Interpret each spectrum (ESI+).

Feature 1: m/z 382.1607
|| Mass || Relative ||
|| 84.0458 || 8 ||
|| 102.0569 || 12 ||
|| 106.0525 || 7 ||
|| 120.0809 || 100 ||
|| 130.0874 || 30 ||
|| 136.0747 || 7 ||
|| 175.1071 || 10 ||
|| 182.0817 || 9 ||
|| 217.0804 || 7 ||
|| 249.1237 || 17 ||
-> Ion C17H24N3O7+, likely [M+H]+ of C17H23N3O7; structure open. Confidence 0.94. RT 2.4 min.
Candidates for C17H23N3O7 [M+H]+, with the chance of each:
  Phe-Glu-Ser, NC(Cc1ccccc1)C(=O)NC(CCC(=O)O)C(=O)NC(CO)C(=O)O 0.16
  Glu-Phe-Ser, NC(CCC(=O)O)C(=O)NC(Cc1ccccc1)C(=O)NC(CO)C(=O)O 0.04
  none of these 0.80
Fragment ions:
  136.0747 C8H10NO+
  175.1071 C7H15N2O3+
  182.0817 C9H12NO3+
  249.1237 C13H17N2O3+ (C4H7NO4 lost)

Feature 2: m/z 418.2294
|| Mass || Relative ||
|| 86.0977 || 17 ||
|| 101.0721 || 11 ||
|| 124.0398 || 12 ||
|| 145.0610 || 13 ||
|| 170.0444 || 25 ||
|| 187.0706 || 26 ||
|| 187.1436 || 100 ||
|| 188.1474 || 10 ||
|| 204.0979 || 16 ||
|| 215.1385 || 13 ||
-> Ion C17H32N5O7+, likely [M+H]+ of C17H31N5O7; structure open. Confidence 0.97. RT 2.7 min.
Candidates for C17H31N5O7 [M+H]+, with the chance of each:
  CC(C)CC(NC(=O)C(N)C(C)O)C(=O)NC(CC(N)=O)C(=O)NC(C)C(=O)O (in silico) 0.10
  CCC(C)C(NC(=O)C(N)C(C)O)C(=O)NC(CC(N)=O)C(=O)NC(C)C(=O)O (in silico) 0.04
  none of these 0.86
Fragment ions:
  124.0398 C6H6NO2+
  145.0610 C5H9N2O3+
  170.0444 C7H8NO4+
  187.0706 C7H11N2O4+
  187.1436 C9H19N2O2+
  204.0979 C7H14N3O4+
  215.1385 C10H19N2O3+

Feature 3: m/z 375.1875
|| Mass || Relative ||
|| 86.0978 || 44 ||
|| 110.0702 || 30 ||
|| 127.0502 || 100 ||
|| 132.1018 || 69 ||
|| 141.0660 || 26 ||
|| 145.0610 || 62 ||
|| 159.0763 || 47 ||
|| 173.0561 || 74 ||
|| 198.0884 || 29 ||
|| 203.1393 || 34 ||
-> Ion C15H27N4O7+, likely [M+H]+ of C15H26N4O7; structure open. Confidence 0.93. RT 2.8 min.
Fragment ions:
  127.0502 C5H7N2O2+
  132.1018 C6H14NO2+
  141.0660 C6H9N2O2+
  145.0610 C5H9N2O3+
  159.0763 C6H11N2O3+
  173.0561 C6H9N2O4+
  198.0884 C10H14O4+•
  203.1393 C9H19N2O3+ (C6H8N2O4 lost)

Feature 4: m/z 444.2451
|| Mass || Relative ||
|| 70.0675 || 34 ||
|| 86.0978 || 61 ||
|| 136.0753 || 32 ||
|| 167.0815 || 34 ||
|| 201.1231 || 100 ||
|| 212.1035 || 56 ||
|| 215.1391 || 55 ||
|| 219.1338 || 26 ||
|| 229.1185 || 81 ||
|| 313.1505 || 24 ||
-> Ion C19H34N5O7+, likely [M+H]+ of C19H33N5O7; structure open. Confidence 0.91. RT 2.9 min.
Fragment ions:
  136.0753 C8H10NO+
  167.0815 C8H11N2O2+
  201.1231 C9H17N2O3+
  212.1035 C9H14N3O3+
  215.1391 C10H19N2O3+
  219.1338 C9H19N2O4+
  229.1185 C10H17N2O4+
  313.1505 C13H21N4O5+ (C6H13NO2 lost)

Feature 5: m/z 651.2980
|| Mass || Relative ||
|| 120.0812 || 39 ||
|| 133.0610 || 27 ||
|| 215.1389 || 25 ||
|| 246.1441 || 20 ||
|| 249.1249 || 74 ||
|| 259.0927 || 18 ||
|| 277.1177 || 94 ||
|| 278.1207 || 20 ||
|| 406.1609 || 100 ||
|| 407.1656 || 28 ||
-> Ion C29H43N6O11+, likely [M+H]+ of C29H42N6O11; structure open. Confidence 0.98. RT 3.2 min.
Candidates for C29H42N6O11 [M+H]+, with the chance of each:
  CCC(C)C(NC(=O)C(CCC(=O)O)NC(=O)C(CCC(=O)O)NC(=O)C(N)Cc1ccccc1)C(=O)NC(CC(N)=O)C(=O)O (in silico) 0.13
  none of these 0.87
Fragment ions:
  133.0610 C4H9N2O3+
  215.1389 C10H19N2O3+
  246.1441 C10H20N3O4+
  259.0927 C10H15N2O6+
  277.1177 C14H17N2O4+
  406.1609 C19H24N3O7+

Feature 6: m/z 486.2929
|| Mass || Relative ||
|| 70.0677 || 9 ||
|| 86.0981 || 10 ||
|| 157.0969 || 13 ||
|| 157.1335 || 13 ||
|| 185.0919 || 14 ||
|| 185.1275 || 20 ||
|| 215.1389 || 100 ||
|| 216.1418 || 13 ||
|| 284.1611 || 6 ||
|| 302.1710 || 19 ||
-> Ion C22H40N5O7+, likely [M+H]+ of C22H39N5O7; structure open. Class: Polypeptides. Confidence 0.98. RT 3.2 min.
Candidates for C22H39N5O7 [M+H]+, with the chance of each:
  CC(C)CC(N)C(=O)NC(C)C(=O)NC(CO)C(=O)N1CCCC1C(=O)NC(C(=O)O)C(C)C (in silico) 0.09
  CC(C)CC(NC(=O)C(C)N)C(=O)NC(CO)C(=O)N1CCCC1C(=O)NC(C(=O)O)C(C)C (in silico) 0.03
  none of these 0.88
Fragment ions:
  157.0969 C7H13N2O2+
  157.1335 C8H17N2O+
  185.0919 C8H13N2O3+
  185.1275 C9H17N2O2+
  215.1389 C10H19N2O3+
  284.1611 C13H22N3O4+
  302.1710 C13H24N3O5+ (C9H16N2O2 lost)

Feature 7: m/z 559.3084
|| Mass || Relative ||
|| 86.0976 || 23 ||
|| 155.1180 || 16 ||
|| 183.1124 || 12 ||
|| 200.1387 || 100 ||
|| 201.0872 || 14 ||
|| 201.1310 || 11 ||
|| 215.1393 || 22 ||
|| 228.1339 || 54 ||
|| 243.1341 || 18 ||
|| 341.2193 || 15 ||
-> Ion C24H43N6O9+, likely [M+H]+ of C24H42N6O9; structure open. Confidence 0.96. RT 3.5 min.
Fragment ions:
  155.1180 C8H15N2O+
  183.1124 C9H15N2O2+
  200.1387 C9H18N3O2+
  201.0872 C8H13N2O4+
  215.1393 C10H19N2O3+
  228.1339 C10H18N3O3+
  243.1341 C11H19N2O4+

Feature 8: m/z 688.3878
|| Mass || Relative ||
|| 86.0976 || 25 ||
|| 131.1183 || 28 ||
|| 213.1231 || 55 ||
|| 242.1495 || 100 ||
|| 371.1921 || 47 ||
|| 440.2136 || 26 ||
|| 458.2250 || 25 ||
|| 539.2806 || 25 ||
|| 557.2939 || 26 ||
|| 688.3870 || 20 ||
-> Ion C30H54N7O11+, likely [M+H]+ of C30H53N7O11; structure open. Confidence 0.95. RT 3.5 min.
Fragment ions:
  131.1183 C6H15N2O+
  213.1231 C10H17N2O3+
  242.1495 C11H20N3O3+
  458.2250 C19H32N5O8+
  539.2806 C24H39N6O8+ (C6H15NO3 lost)
  688.3870 precursor

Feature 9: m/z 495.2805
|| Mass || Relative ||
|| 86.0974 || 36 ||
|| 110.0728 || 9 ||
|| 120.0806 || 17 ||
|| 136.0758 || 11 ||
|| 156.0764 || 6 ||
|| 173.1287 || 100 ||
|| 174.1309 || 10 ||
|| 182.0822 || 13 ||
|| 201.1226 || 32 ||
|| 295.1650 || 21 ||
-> Ion C24H39N4O7+, likely [M+H]+ of C24H38N4O7; structure open. Confidence 0.96. RT 3.6 min.
Fragment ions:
  136.0758 C8H10NO+
  156.0764 C6H10N3O2+
  173.1287 C8H17N2O2+
  201.1226 C9H17N2O3+
  295.1650 C15H23N2O4+

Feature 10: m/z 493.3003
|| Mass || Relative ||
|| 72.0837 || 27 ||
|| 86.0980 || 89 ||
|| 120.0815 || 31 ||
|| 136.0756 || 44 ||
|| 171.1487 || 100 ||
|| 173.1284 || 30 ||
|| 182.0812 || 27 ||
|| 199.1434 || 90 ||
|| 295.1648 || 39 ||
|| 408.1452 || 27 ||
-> Ion C25H41N4O6+, likely [M+H]+ of C25H40N4O6; structure open. Class: Polypeptides. Confidence 0.91. RT 3.7 min.
Candidates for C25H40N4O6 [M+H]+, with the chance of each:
  CCC(C)C(NC(=O)C(NC(=O)C(N)C(C)C)C(C)C)C(=O)NC(Cc1ccc(O)cc1)C(=O)O (in silico) 0.13
  CC(C)CC(NC(=O)C(NC(=O)C(N)C(C)C)C(C)C)C(=O)NC(Cc1ccc(O)cc1)C(=O)O (in silico) 0.04
  none of these 0.83
Fragment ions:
  136.0756 C8H10NO+
  171.1487 C9H19N2O+
  173.1284 C8H17N2O2+
  182.0812 C9H12NO3+
  199.1434 C10H19N2O2+
  295.1648 C15H23N2O4+ (C10H18N2O2 lost)

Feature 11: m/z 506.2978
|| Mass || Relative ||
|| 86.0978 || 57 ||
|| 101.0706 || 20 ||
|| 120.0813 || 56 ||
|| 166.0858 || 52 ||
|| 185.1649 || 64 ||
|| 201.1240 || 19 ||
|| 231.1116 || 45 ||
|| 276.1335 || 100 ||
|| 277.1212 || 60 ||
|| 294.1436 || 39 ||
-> Ion C25H40N5O6+, likely [M+H]+ of C25H39N5O6; structure open. Confidence 0.97. RT 3.7 min.
Candidates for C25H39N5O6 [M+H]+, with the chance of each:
  CCC(C)C(N)C(=O)NC(C(=O)NC(CCC(N)=O)C(=O)NC(Cc1ccccc1)C(=O)O)C(C)C (in silico) 0.08
  CC(C)CC(N)C(=O)NC(C(=O)NC(CCC(N)=O)C(=O)NC(Cc1ccccc1)C(=O)O)C(C)C (in silico) 0.06
  none of these 0.86
Fragment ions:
  101.0706 C4H9N2O+
  166.0858 C9H12NO2+
  185.1649 C10H21N2O+
  201.1240 C9H17N2O3+
  231.1116 C11H13N5O+•
  276.1335 C14H18N3O3+
  294.1436 C14H20N3O4+

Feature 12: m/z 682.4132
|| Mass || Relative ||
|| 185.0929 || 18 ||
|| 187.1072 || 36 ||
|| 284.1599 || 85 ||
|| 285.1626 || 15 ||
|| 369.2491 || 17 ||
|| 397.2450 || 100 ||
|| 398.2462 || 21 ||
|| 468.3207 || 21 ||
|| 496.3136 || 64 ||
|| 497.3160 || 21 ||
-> Ion C32H56N7O9+, likely [M+H]+ of C32H55N7O9; structure open. Confidence 0.97. RT 3.7 min.
Fragment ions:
  185.0929 C8H13N2O3+
  187.1072 C8H15N2O3+
  284.1599 C13H22N3O4+
  397.2450 C19H33N4O5+
  496.3136 C24H42N5O6+ (C8H14N2O3 lost)

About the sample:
Source: Mus musculus
Acquired on: maXis
Preparation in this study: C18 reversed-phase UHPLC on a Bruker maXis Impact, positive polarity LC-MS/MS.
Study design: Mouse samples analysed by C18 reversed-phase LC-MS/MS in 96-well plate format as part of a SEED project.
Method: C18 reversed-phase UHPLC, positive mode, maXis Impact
Dataset: SEED - select analysis files
MassIVE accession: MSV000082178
